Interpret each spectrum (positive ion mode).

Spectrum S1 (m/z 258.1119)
86.0964;29(C5H12N+ (loss of C3H9O6P))  98.9841;21  104.1071;999(C5H14NO+ (loss of C3H7O5P))  105.1104;69  124.9998;308(C2H6O4P+ (loss of C6H15NO2))  155.0680;25  166.0630;36(C5H13NO3P+ (loss of C3H8O3))  171.0625;123  184.0732;225(C5H15NO4P+ (loss of C3H6O2))  258.1103;77(precursor)
Annotation: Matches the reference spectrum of Glycero-3-phosphocholine. Formula C8H20NO6P, ion [M+H]+, structure C[N+](C)(C)CCOP(=O)([O-])OCC(O)CO. Isomers are not excluded. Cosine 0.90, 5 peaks. Elutes at 2.5 min.

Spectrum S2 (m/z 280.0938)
86.0968;29  104.1069;384(C5H14NO+ choline)  105.1101;26  118.0862;90(C5H12NO2+ (loss of C3H8NaO4P))  130.0868;74(C6H12NO2+ (loss of C2H8NaO4P))  198.1134;64  216.1231;295  217.1269;26  221.0188;999(C5H11NaO6P+ from *CCOP(=O)([O-])OCC(O)CO)  222.0224;66  234.1335;35  244.1182;177  262.1286;176  280.0932;93(precursor)
Annotation: Best structure, with high confidence: Glycero-3-phosphocholine, C[N+](C)(C)CCOP(=O)([O-])OCC(O)CO (C8H20NO6P, [M+Na]+). Class: Glycerophospholipids. Elutes at 2.5 min.
Chance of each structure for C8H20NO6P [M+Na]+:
- 93% Glycero-3-phosphocholine, C[N+](C)(C)CCOP(=O)([O-])OCC(O)CO
- 7% other

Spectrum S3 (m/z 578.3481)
104.1072;808(C5H14NO+)  105.1106;45  125.0002;21(C2H6O4P+)  184.0736;999(C5H15NO4P+)  185.0773;57  185.1291;20  258.1131;36  303.2317;33  542.3281;35  560.3362;539(C28H51NO8P+ (loss of H2O))  561.3404;189  562.3464;36  578.3513;67(precursor)
Annotation: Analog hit: LPC 18:2 | [M+H]+ | delta +58.0055 | +C2H2O2. 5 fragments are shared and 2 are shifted. Ion C28H53NO9P+, neutral C28H52NO9P. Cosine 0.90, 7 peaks. Elutes at 19.0 min.

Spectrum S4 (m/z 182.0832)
91.0543;521(C7H7+ benzyl/tropylium)  92.0577;40  95.0493;222(C6H7O+ from *c1ccc(O)cc1)  103.0535;28  107.0489;35  118.0651;42(C8H8N+ (loss of CH2O2 + H2O))  119.0489;642(C8H7O+ (loss of CH5NO2))  120.0525;60  123.0440;782(C7H7O2+ (loss of C2H5NO))  124.0474;71  136.0756;999(C8H10NO+ tyrosine immonium)  137.0787;100  147.0443;127(C9H7O2+ (loss of H2O + NH3))  165.0547;65(C9H9O3+ (loss of NH3))
Annotation: Best structure, with high confidence: Tyrosine, NC(Cc1ccc(O)cc1)C(=O)O (C9H11NO3, [M+H]+). Elutes at 2.8 min.
Chance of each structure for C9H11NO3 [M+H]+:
- 91% Tyrosine, NC(Cc1ccc(O)cc1)C(=O)O
- 9% other

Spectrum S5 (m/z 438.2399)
129.1387;54(C7H17N2+)  147.0440;593(C9H7O2+)  148.0474;49  204.1018;949(C12H14NO2+)  205.1047;98  218.1176;120(C13H16NO2+)  221.1292;87(C12H17N2O2+)  274.1924;45(C16H24N3O+ (loss of C9H8O3))  275.1759;207(C16H23N2O2+ (loss of C9H9NO2))  292.2024;999(C16H26N3O2+ (loss of C9H6O2))  293.2057;164  421.2131;393(C25H29N2O4+ (loss of NH3))  422.2155;92  438.2398;605(precursor)
Annotation: Composition C25H32N3O4+; not identified further. Elutes at 9.3 min.

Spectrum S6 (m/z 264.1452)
128.1070;37(C7H14NO+ (loss of C4H8O5))  131.0573;194  132.1018;35(C6H14NO2+ (loss of C5H8O4))  154.0496;34  164.1075;36(C10H14NO+ (loss of CH8O5))  182.1176;223(C10H16NO2+ (loss of CH6O4))  190.0705;41(C7H12NO5+ (loss of C4H10O))  200.1281;999(C10H18NO3+ (loss of CH2O2 + H2O))  201.1314;122  218.1389;96(C10H20NO4+ (loss of CH2O2))  228.1228;490(C11H18NO4+ (loss of 2 H2O))  229.1265;68  246.1338;265(C11H20NO5+ (loss of H2O))  247.1365;42
Annotation: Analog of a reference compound (CC(C)CC(NC(C=O)C(O)C(O)C(O)CO)C(=O)O); mass difference -30.0106, -CH2O. (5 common, 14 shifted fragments) Ion C11H22NO6+, neutral C11H21NO6. Treat the relationship as a lead only. Elutes at 3.1 min.

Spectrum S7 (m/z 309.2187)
152.0950;55  236.1633;77  264.1591;65(C15H22NO3+ (loss of C2H7N))  291.2078;134(C17H27N2O2+ (loss of H2O))  292.1909;999(C17H26NO3+ (loss of NH3))  293.1939;178  309.2175;719(precursor)
Annotation: Best ion formula, uncertain: C17H29N2O3+. Elutes at 9.8 min.

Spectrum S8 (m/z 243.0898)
145.0763;31(C9H9N2+ (loss of C3H2N2O2))  172.0870;495(C10H10N3+ (loss of C2HNO2))  173.0905;57  198.0664;313(C11H8N3O+ (loss of CH3NO))  199.0691;35  200.0818;109(C11H10N3O+ (loss of HNCO))  216.0772;290(C11H10N3O2+ (loss of HCN))  217.0799;38  243.0879;999(precursor)
Annotation: Level 2: lumichrome | C12H10N4O2 | [M+H]+ | Cc1cc2nc3[nH]c(=O)[nH]c(=O)c3nc2cc1C A positional isomer or stereoisomer could give the same spectrum. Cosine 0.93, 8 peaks. Elutes at 14.3 min.

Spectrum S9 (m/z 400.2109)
98.9841;90(H4O4P+)  111.0814;22  149.1324;140(C11H17+)  155.0101;349(C3H8O5P+)  167.1429;125(C11H19O+)  173.0212;116(C3H10O6P+)  185.1540;24  216.0618;24  228.1958;69(C13H26NO2+ (loss of C3H9O6P))  241.1803;79(C14H25O3+ (loss of C2H10NO5P))  259.1906;999(C14H27O4+ (loss of C2H8NO4P))  260.1942;171  261.1957;21  339.1573;54(C14H28O7P+ (loss of C2H7NO))
Annotation: Composition C16H35NO8P+; not identified further. Elutes at 15.5 min.

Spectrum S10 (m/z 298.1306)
120.0809;301(C8H10N+ (loss of C6H10O6))  131.0571;189  132.0809;103(C9H10N+ (loss of C5H10O6))  144.0810;86(C10H10N+ (loss of C4H10O6))  166.0863;72(C9H12NO2+ (loss of C5H8O4))  198.0913;103(C13H12NO+ (loss of CH8O5))  216.1019;192(C13H14NO2+ (loss of CH6O4))  234.1124;999(C13H16NO3+ (loss of CH2O2 + H2O))  235.1158;141  252.1231;69(C13H18NO4+ (loss of CH2O2))  262.1075;847(C14H16NO4+ (loss of 2 H2O))  263.1109;139  280.1180;511(C14H18NO5+ (loss of H2O))  281.1209;85
Annotation: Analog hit: a known compound | O=CC(NC(Cc1ccccc1)C(=O)O)C(O)C(O)C(O)CO | [M+H]+ | delta -30.0106 | -CH2O. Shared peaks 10, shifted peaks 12. Formula C14H19NO6, [M+H]+. The link is tentative. Elutes at 4.3 min.

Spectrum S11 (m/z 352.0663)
120.0814;50(C8H10N+)  122.0270;999(C3H8NO2S+)  130.0495;243(C5H8NO3+)  143.1189;55(C7H15N2O+)  177.9991;142(C5H8NO2S2+ (loss of C6H10N2O4))  182.0812;54(C9H12NO3+ (loss of C2H6N2O3S2))  195.0254;505(C5H11N2O2S2+ (loss of C6H7NO4))  199.0720;103(C8H11N2O4+ (loss of C3H7NO2S2))  205.9942;62(C6H8NO3S2+ (loss of C5H10N2O3))  223.0204;299(C6H11N2O3S2+ (loss of C5H7NO3))  231.0433;527(C8H11N2O4S+ (loss of C3H7NO2S))  232.0456;62  289.0310;111(C10H13N2O4S2+ (loss of CH5NO2))  352.0647;68(precursor)
Annotation: Composition C11H18N3O6S2+; not identified further. Elutes at 4.4 min.
Chance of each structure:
- 18% NC(CCC(=O)NC(CSSCC(N)C(=O)O)C(=O)O)C(=O)O as [M+H-H2O]+
- 8% NC(CCC(=O)NC1CSSCC(C(=O)O)NC1=O)C(=O)O as [M+H]+
- 74% other

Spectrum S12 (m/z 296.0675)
86.0961;43(C5H12N+)  104.1070;999(C5H14NO+ choline)  105.1104;57  236.9925;358(C5H11KO6P+ from *CCOP(=O)([O-])OCC(O)CO)  237.9970;22  238.9915;23  296.0658;162(precursor)
Annotation: Best structure, with high confidence: Glycero-3-phosphocholine, C[N+](C)(C)CCOP(=O)([O-])OCC(O)CO (C8H20NO6P, [M+K]+). Class: Glycerophospholipids. Elutes at 2.5 min.
Chance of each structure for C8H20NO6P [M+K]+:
- 95% Glycero-3-phosphocholine, C[N+](C)(C)CCOP(=O)([O-])OCC(O)CO
- 5% other

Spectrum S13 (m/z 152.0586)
109.0512;71(C4H5N4+ (loss of HNCO))  110.0348;643(C4H4N3O+ (loss of CH2N2))  134.0463;50(C5H4N5+ (loss of H2O))  135.0300;999(C5H3N4O+ (loss of NH3))  136.0331;83  152.0565;606(precursor)
Annotation: Composition C5H6N5O+; not identified further. Elutes at 2.7 min.

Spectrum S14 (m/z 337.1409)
130.0642;193  132.0806;180(C9H10N+)  144.0803;110(C10H10N+ (loss of C6H11NO6))  146.0599;219(C9H8NO+ (loss of C7H13NO5))  156.0806;133(C11H10N+ (loss of C5H11NO6))  188.0704;999(C11H10NO2+ (loss of C5H11NO4))  189.0740;120  202.0870;96(C12H12NO2+ (loss of C4H9NO4))  228.1018;147(C14H14NO2+ (loss of C2H7NO4))  229.0974;468(C13H13N2O2+ (loss of C3H8O4))  246.1129;157(C14H16NO3+ (loss of C2H5NO3))  301.1191;139(C16H17N2O4+ (loss of 2 H2O))  302.1036;547(C16H16NO5+ (loss of H2O + NH3))  319.1285;111(C16H19N2O5+ (loss of H2O))
Annotation: Ion C16H21N2O6+, likely [M+H]+ of C16H20N2O6; structure open. Elutes at 6.1 min.
Chance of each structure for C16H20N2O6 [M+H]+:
- 8% NC(Cc1cn(C2OCC(O)C(O)C2O)c2ccccc12)C(=O)O
- 8% NC(Cc1c(C2OCC(O)C(O)C2O)[nH]c2ccccc12)C(=O)O
- 5% NC(Cc1cn(C2OC(CO)C(O)C2O)c2ccccc12)C(=O)O (in silico)
- 5% O=C(O)C1Cc2c([nH]c3ccccc23)C(C(O)C(O)C(O)CO)N1
- 74% other

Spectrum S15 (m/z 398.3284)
85.0285;273(C4H5O2+)  86.0321;24  95.0862;29(C7H11+)  121.1014;30(C9H13+)  135.1172;27(C10H15+)  144.1022;81(C7H14NO2+)  149.1341;22  219.2107;36(C16H27+ (loss of C7H17NO4))  237.2219;59(C16H29O+ (loss of C7H15NO3))  255.1618;27  283.1902;26(C16H27O4+ (loss of C7H17N))  339.2545;132(C20H35O4+ (loss of C3H9N))  340.2563;34  398.3278;999(precursor)
Annotation: acylcarnitine; CAR 16:1; C23H43NO4; [M+H]+. Elutes at 20.2 min.

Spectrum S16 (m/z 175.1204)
97.0761;34  98.0599;44(C5H8NO+ (loss of CH7N3O))  112.0869;174(C5H10N3+ (loss of CH5NO2))  114.1023;31  115.0860;30  116.0705;999(C5H10NO2+ from *CCCC(N)C(=O)O)  117.0731;67  130.0971;732(C5H12N3O+ (loss of CH3NO))  131.0986;48  158.0926;156(C6H12N3O2+ (loss of NH3))  175.1189;224(precursor)
Annotation: Best structure, with high confidence: Arginine, NC(N)=NCCCC(N)C(=O)O (C6H14N4O2, [M+H]+). Class: Carboxylic acids and derivatives. Elutes at 2.0 min.
Chance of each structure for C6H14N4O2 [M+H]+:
- 90% Arginine, NC(N)=NCCCC(N)C(=O)O
- 10% other

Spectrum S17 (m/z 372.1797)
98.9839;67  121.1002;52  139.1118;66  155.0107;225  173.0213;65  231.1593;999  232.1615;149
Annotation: No confident match or formula. Elutes at 11.6 min.

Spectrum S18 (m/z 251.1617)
114.0915;58(C6H12NO+ (loss of C4H11NO4))  129.1024;40  144.0661;31  150.0925;31  154.0860;69(C8H12NO2+ (loss of C2H11NO3))  162.0771;33  198.1126;744(C10H16NO3+ (loss of 2 H2O + NH3))  199.1152;89  215.1398;255(C10H19N2O3+ (loss of 2 H2O))  216.1230;999(C10H18NO4+ (loss of H2O + NH3))  217.1271;111  233.1484;107  234.1341;106(C10H20NO5+ (loss of NH3))  251.1603;154(precursor)
Annotation: Ion C10H23N2O5+, likely [M+H]+ of C10H22N2O5; structure open. Class: Organooxygen compounds. Elutes at 1.9 min.
Chance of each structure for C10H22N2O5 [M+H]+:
- 10% NCCCCNCC(=O)C(O)C(O)C(O)CO (in silico)
- 6% NCCCCNCC1(O)OCC(O)C(O)C1O (in silico)
- 4% NCCCCNC(C=O)C(O)C(O)C(O)CO (in silico)
- 80% other

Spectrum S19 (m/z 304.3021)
91.0548;307(C7H7+)  137.0460;45  212.2377;366(C14H30N+ (loss of C7H8))  213.2390;43  226.1799;42  304.3009;999(precursor)
Annotation: [M]+ of C21H38N: Benzododecinium, CCCCCCCCCCCC[N+](C)(C)Cc1ccccc1, or an isomer much like it. Elutes at 18.4 min.
Chance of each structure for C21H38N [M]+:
- 96% Benzododecinium, CCCCCCCCCCCC[N+](C)(C)Cc1ccccc1
- 4% other

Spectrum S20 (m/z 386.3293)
85.0283;322(C4H5O2+)  95.0860;52(C7H11+)  109.0647;270(C7H9O+)  115.0863;505  116.0709;89(C5H10NO2+)  144.1010;96  273.1887;57  305.2116;140  306.2147;55  323.2224;218  327.2531;255(C19H35O4+ (loss of C3H9N))  328.2584;53  370.3094;53  386.3273;999(precursor)
Annotation: Level 3: CAR 15:0 | C22H43NO4 | [M+H]+. The spectrum gives chain length, not branching or attachment site. Elutes at 20.4 min.

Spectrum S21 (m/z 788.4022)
100.1125;999(C6H14N+)  136.0756;77(C8H10NO+)  146.1177;456(C7H16NO2+)  162.1046;508(C8H17ClN+)  202.0991;436(C10H17ClNO+)  309.1822;160  337.1671;94  365.1625;275  383.1736;122  404.2325;278  430.2479;163  510.2737;549  511.2764;152  512.2708;170(C23H38N5O8+)
Annotation: Ion C40H59ClN5O9+, likely [M+H]+ of C40H58ClN5O9; structure open. Class: Peptidomimetics. Elutes at 15.0 min.
Chance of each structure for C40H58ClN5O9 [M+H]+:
- 13% Microginin KR787, CC(C)CC(C(=O)N1CCCC1C(=O)NC(Cc1ccc(O)cc1)C(=O)O)N(C)C(=O)C(Cc1ccc(O)cc1)NC(=O)C(O)C(N)CCCCCCCCl
- 10% Microginin GH787, CCC(C)C(C(=O)N1CCCC1C(=O)NC(Cc1ccc(O)cc1)C(=O)O)N(C)C(=O)C(Cc1ccc(O)cc1)NC(=O)C(O)C(N)CCCCCCCCl
- 77% other

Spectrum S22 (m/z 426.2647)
104.1072;487(C5H14NO+)  184.0734;999(C5H15NO4P+)  185.0796;66  243.1958;55(C14H27O3+ (loss of C5H14NO4P))  408.2507;56(C19H39NO6P+ (loss of H2O))  426.2629;152(precursor)
Annotation: lysophosphatidylcholine; LPC 11:0; C19H40NO7P; [M+H]+. Elutes at 20.3 min.

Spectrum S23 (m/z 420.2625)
109.1020;22  146.0939;88  152.0566;999(C5H6N5O+)  153.0592;59  402.2516;249(C21H32N5O3+ (loss of H2O))  403.2548;61  420.2623;185(precursor)
Annotation: Ion C21H34N5O4+, likely [M+H]+ of C21H33N5O4; structure open. Elutes at 18.1 min.
Chance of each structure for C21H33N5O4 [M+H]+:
- 23% O=C(O)CCCCCCCCCCCCCCC(=O)Nc1nc2[nH]cnc2c(=O)[nH]1 (in silico)
- 77% other

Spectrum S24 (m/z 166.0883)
91.0544;23  93.0700;36  103.0544;282(C8H7+ (loss of CH5NO2))  104.0575;24  107.0490;25  120.0809;999(C8H10N+ phenylalanine immonium)  121.0841;111
Annotation: Best structure, with high confidence: Phenylalanine, NC(Cc1ccccc1)C(=O)O (C9H11NO2, [M+H]+). Elutes at 3.8 min.
Chance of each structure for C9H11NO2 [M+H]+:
- 94% Phenylalanine, NC(Cc1ccccc1)C(=O)O
- 6% other

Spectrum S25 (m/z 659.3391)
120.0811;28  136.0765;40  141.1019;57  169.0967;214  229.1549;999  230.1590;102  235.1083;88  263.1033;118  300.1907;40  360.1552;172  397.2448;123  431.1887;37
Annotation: Unassigned. Elutes at 12.9 min.

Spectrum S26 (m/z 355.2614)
234.1505;25  236.1644;88(C14H22NO2+ (loss of C5H13NO2))  252.1615;26  254.1773;37  264.1584;32  288.1968;39  305.2221;138(C18H29N2O2+ (loss of CH6O2))  306.2072;999(C18H28NO3+ (loss of CH7NO))  307.2103;188  320.2207;55(C19H30NO3+ (loss of H2O + NH3))  323.2330;802(C18H31N2O3+ (loss of CH4O))  324.2367;171  325.2413;30  337.2494;42(C19H33N2O3+ (loss of H2O))
Annotation: Ion C19H35N2O4+, likely [M+H]+ of C19H34N2O4; structure open. Elutes at 12.5 min.

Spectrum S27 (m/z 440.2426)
104.1069;523(C5H14NO+)  105.1087;26  184.0734;999(C5H15NO4P+)  185.0766;45  257.1745;39  258.1100;32  422.2315;55(C19H37NO7P+ (loss of H2O))  440.2419;214(precursor)
Annotation: Lipid PC 11:0 (C19H38NO8P, [M+H]+); chains and positions are not fixed. Elutes at 15.1 min.

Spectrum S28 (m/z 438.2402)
129.1387;38  146.1651;35  147.0440;537(C9H7O2+)  148.0477;44  204.1023;719(C12H14NO2+)  205.1053;83  218.1179;125(C13H16NO2+)  221.1273;44  275.1756;158(C16H23N2O2+ (loss of C9H9NO2))  292.2027;999(C16H26N3O2+ (loss of C9H6O2))  293.2052;217  421.2122;308(C25H29N2O4+ (loss of NH3))  422.2180;90  438.2389;677(precursor)
Annotation: Composition C25H32N3O4+; not identified further. Elutes at 8.7 min.

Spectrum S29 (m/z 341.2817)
141.1275;116(C9H17O+)  158.1180;59(C8H16NO2+ (loss of C11H21NO))  169.1583;34(C11H21O+ (loss of C8H16N2O2))  183.1376;107(C11H19O2+ (loss of C8H18N2O))  185.1285;124(C9H17N2O2+ (loss of C10H20O))  251.2367;71(C17H31O+ (loss of C2H6N2O2))  279.2326;48(C18H31O2+ (loss of CH6N2O))  341.2803;999(precursor)
Annotation: Ion C19H37N2O3+, likely [M+H]+ of C19H36N2O3; structure open. Elutes at 16.7 min.

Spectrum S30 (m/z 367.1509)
130.0648;180(C9H8N+)  132.0806;129(C9H10N+)  144.0807;236(C10H10N+)  146.0602;209(C9H8NO+)  156.0809;246(C11H10N+)  188.0704;999(C11H10NO2+ (loss of C6H13NO5))  202.0845;120  218.0667;236(C8H12NO6+ (loss of C9H11NO))  229.0969;766(C13H13N2O2+ (loss of C4H10O5))  230.0987;150  258.1127;243(C15H16NO3+ (loss of C2H7NO4))  276.1234;251(C15H18NO4+ (loss of C2H5NO3))  332.1135;463(C17H18NO6+ (loss of H2O + NH3))  349.1388;187
Annotation: [M+H]+ of C17H22N2O7. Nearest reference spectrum 1-beta-D-Glucopyranosyl-L-tryptophan, NC(Cc1cn(C2OC(CO)C(O)C(O)C2O)c2ccccc12)C(=O)O; the fit is partial, so an isomer is as likely. Elutes at 5.8 min.

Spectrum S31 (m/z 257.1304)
184.1120;110(C13H14N+ (loss of C2H3NO2))  200.0940;150(C12H12N2O+•)  201.1014;89  201.1390;189(C13H17N2+ (loss of C2O2))  212.1068;240(C14H14NO+ (loss of CH3NO))  213.0658;79(C12H9N2O2+ (loss of C3H8))  214.1117;146  227.0816;89(C13H11N2O2+ (loss of C2H6))  228.0893;313(C13H12N2O2+•)  229.0966;309(C13H13N2O2+ (loss of C2H4))  229.1336;999(C14H17N2O+ (loss of CO))  230.1367;188  242.1054;417(C14H14N2O2+•)  257.1291;460(precursor)
Annotation: Composition C15H17N2O2+; not identified further. Elutes at 17.2 min.

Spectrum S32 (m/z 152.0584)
110.0354;999(C4H4N3O+ (loss of CH2N2))  111.0368;53  135.0301;519(C5H3N4O+ (loss of NH3))  136.0141;347  152.0567;215(precursor)
Annotation: Composition C5H6N5O+; not identified further. Elutes at 3.2 min.

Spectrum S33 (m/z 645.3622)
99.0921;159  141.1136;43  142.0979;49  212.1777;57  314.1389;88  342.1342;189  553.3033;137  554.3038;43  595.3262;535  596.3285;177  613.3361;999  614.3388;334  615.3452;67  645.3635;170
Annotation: No annotation. Elutes at 11.0 min.

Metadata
Source given for the study: freshwater phytoplankton environmental sample
Mass spectrometer: impact
Preparation in this study: Freeze-dried plankton biomass (~20 mg) ground and extracted 3x with 75% MeOH, evaporated, dissolved in DMSO (4 mg/mL). UHPLC C18 Kinetex column, water/acetonitrile with 0.1% formic acid, Bruker Impact HD ESI-QTOF MS/MS.
Material: plankton net biomass from pond surface water
Method: C18 reversed-phase, ESI positive, Bruker Impact HD QTOF
Extract: 75% methanol in water
Setting: eutrophic fishpond
Study: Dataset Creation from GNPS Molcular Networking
